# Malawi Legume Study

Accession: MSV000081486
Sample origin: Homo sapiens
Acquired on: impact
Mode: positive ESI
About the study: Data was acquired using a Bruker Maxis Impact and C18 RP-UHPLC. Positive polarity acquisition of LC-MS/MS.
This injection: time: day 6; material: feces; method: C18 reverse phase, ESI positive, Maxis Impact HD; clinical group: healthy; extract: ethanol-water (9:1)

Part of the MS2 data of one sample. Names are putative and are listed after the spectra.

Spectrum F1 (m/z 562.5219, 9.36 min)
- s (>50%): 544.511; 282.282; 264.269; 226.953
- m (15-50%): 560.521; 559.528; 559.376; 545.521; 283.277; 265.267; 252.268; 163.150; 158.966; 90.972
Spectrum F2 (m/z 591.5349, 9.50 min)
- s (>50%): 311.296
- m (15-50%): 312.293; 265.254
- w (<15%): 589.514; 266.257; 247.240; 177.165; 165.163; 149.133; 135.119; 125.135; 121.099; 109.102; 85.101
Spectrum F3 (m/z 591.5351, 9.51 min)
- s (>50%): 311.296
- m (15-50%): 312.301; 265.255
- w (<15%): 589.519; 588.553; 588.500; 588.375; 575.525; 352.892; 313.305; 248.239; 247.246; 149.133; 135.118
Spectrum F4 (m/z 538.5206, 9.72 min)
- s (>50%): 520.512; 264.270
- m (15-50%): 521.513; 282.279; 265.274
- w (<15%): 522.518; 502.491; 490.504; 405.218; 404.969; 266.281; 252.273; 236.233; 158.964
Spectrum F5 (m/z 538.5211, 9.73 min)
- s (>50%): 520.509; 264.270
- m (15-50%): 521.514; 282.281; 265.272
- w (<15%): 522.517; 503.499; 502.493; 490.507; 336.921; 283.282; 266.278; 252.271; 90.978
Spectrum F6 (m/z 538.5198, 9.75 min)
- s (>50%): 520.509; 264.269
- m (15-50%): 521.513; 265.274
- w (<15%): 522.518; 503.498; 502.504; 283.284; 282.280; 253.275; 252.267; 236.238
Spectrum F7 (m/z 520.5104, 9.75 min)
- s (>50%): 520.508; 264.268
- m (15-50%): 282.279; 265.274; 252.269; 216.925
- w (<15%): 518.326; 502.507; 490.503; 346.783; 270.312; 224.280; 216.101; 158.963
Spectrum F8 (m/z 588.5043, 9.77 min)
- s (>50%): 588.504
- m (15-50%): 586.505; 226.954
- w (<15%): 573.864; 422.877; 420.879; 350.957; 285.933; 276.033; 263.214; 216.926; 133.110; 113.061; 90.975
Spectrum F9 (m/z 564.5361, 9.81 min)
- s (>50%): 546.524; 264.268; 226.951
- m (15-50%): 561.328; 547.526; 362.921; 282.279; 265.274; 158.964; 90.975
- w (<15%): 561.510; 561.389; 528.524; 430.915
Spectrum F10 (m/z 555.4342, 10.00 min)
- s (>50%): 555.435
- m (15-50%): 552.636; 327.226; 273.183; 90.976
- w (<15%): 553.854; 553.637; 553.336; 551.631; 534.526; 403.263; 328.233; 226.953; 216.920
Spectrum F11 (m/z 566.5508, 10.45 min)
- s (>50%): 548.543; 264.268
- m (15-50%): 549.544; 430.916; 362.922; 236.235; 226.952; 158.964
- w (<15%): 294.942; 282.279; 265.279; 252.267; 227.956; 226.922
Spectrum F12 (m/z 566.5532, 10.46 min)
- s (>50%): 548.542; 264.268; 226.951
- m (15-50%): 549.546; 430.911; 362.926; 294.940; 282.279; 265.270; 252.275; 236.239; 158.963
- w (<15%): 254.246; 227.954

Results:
F1 (562.5219): Cer 18:1;O2/18:2, C36H67NO3, [M+H]+; ceramide by its class-specific fragments.
Assigned peaks: 544.511 = C36H66NO2+ (loss of H2O) | 264.269 = C18H34N+ | 252.268 = C17H34N+
F2 (591.5349): Ion formula C38H71O4+; adduct and structure open.
Assigned peaks: 311.296 = C20H39O2+ | 265.254 = C18H33O+ | 247.240 = C18H31+ | 149.133 = C11H17+ | 109.102 = C8H13+ | 85.101 = C6H13+
F3 (591.5351): Ion formula C38H71O4+; adduct and structure open.
Assigned peaks: 311.296 = C20H39O2+ | 265.255 = C18H33O+ | 149.133 = C11H17+ | 135.118 = C10H15+
F4 (538.5206): Cer 18:1;O2/16:0, C34H67NO3, [M+H]+; ceramide by its class-specific fragments.
Assigned peaks: 520.512 = C34H66NO2+ (loss of H2O) | 282.279 = C18H36NO+ | 264.270 = C18H34N+
F5 (538.5211): Lipid: Cer 18:1;O2/16:0 (C34H67NO3, [M+H]+).
Assigned peaks: 520.509 = C34H66NO2+ (loss of H2O) | 282.281 = C18H36NO+ | 264.270 = C18H34N+ | 252.271 = C17H34N+
F6 (538.5198): Fragments are those of a ceramide. Mass fits Cer 18:1;O2/16:0, C34H67NO3, as [M+H]+.
Assigned peaks: 520.509 = C34H66NO2+ (loss of H2O) | 282.280 = C18H36NO+ | 264.269 = C18H34N+ | 252.267 = C17H34N+ | 236.238 = C16H30N+
F7 (520.5104): Ion formula C34H66NO2+; adduct and structure open.
Assigned peaks: 520.508 = C34H66NO2+ precursor | 282.279 = C18H36NO+ | 264.268 = C18H34N+ | 252.269 = C17H34N+
F8 (588.5043): No annotation.
F9 (564.5361): Cer 18:1;O2/18:1, C36H69NO3, [M+H]+; ceramide by its class-specific fragments.
Assigned peaks: 546.524 = C36H68NO2+ (loss of H2O) | 282.279 = C18H36NO+ | 264.268 = C18H34N+
F10 (555.4342): Unassigned.
F11 (566.5508): ceramide; Cer 18:1;O2/18:0; C36H71NO3; [M+H]+. Double-bond positions are not determined.
Assigned peaks: 548.543 = C36H70NO2+ (loss of H2O) | 282.279 = C18H36NO+ | 264.268 = C18H34N+ | 252.267 = C17H34N+
F12 (566.5532): Head-group and chain ions give ceramide: Cer 18:1;O2/18:0, C36H71NO3, [M+H]+.
Assigned peaks: 548.542 = C36H70NO2+ (loss of H2O) | 282.279 = C18H36NO+ | 264.268 = C18H34N+ | 254.246 = C16H32NO+ | 236.239 = C16H30N+
